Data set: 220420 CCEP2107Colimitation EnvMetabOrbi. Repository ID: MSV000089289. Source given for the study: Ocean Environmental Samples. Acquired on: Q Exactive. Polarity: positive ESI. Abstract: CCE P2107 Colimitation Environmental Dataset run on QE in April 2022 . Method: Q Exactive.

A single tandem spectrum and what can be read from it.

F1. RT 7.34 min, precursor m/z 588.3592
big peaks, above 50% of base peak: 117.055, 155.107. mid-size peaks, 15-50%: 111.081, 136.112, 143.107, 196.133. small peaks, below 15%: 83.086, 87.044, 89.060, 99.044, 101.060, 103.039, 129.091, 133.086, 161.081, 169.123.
Ion formula C26H54NO13+; adduct and structure open.
Peak formulas, by exact mass: m/z 83.086 C6H11+; m/z 89.060 C4H9O2+; m/z 99.044 C5H7O2+; m/z 103.039 C4H7O3+; m/z 111.081 C7H11O+; m/z 117.055 C5H9O3+; m/z 143.107 C8H15O2+; m/z 155.107 C9H15O2+; m/z 161.081 C7H13O4+; m/z 196.133 C11H18NO2+
